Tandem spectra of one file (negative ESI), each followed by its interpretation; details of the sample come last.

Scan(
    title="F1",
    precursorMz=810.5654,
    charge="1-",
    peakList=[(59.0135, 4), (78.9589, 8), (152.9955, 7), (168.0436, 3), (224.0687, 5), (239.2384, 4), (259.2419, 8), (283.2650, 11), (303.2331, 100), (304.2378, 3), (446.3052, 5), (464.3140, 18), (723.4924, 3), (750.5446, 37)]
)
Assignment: C45H81NO9P-; most likely C44H80NO7P as [M+HCOO]-. No structure assigned. Likely class: Glycerophospholipids. Retention time: 17.5 min. Energy setting: 30.
Peaks:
78.9589: O3P-
152.9955: C3H6O5P-
224.0687: C7H15NO5P-
239.2384: C16H31O-
283.2650: C18H35O2-
303.2331: C20H31O2-
446.3052: C23H45NO5P-
464.3140: C23H47NO6P-
750.5446: C43H77NO7P-

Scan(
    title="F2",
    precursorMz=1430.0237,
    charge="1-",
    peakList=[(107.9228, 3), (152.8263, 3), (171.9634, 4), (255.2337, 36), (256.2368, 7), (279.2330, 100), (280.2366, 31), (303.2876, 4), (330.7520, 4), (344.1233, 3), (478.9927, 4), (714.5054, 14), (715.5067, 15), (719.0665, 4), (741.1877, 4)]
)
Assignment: Lipid PE 34:2 (C39H74NO8P, [2M-H]-); chains and positions are not fixed. This ion alone may not settle the call. Retention time: 17.6 min. Energy setting: 30.
Peaks:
255.2337: C16H31O2-
279.2330: C18H31O2-

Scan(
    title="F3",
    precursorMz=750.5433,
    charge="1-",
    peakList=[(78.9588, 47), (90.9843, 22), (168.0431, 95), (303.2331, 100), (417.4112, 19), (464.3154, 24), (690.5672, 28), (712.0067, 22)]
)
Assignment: Lipid PE O-38:5 (C43H78NO7P, [M-H]-); chains and positions are not fixed. Retention time: 17.6 min. Energy setting: 30.
Peaks:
78.9588: O3P-
168.0431: C4H11NO4P-
303.2331: C20H31O2-
417.4112: C29H53O-
464.3154: C23H47NO6P-

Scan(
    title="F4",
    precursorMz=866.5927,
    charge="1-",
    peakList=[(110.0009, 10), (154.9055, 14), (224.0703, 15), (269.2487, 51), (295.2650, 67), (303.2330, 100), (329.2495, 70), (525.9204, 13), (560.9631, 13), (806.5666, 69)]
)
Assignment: PC 39:5, C47H84NO8P, [M+HCOO]-; phosphatidylcholine by its class-specific fragments. Retention time: 17.5 min. Energy setting: 30.
Peaks:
110.0009: CH5NO3P-
224.0703: C7H15NO5P-
269.2487: C17H33O2-
295.2650: C19H35O2-
303.2330: C20H31O2-
329.2495: C22H33O2-

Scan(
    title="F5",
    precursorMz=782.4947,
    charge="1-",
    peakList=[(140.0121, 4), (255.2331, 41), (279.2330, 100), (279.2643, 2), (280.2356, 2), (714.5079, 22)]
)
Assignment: Lipid PE 34:2 (C39H74NO8P, [M-H+HCOONa]-); chains and positions are not fixed. This ion alone may not settle the call. Retention time: 17.6 min. Energy setting: 30.
Peaks:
255.2331: C16H31O2-
279.2330: C18H31O2-
714.5079: C39H73NO8P-

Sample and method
Acquired on: Thermo Q Exactive Orbitrap
This injection: run type: pooled QC; method: negative mode; chromatography: Reversed phase; Imtakt Cadenza CD-C18 (150 x 2.1mm, 3um); material: Heart; treatment: High Fat Diet; genotype: CHCHD10 S55L Het
Study: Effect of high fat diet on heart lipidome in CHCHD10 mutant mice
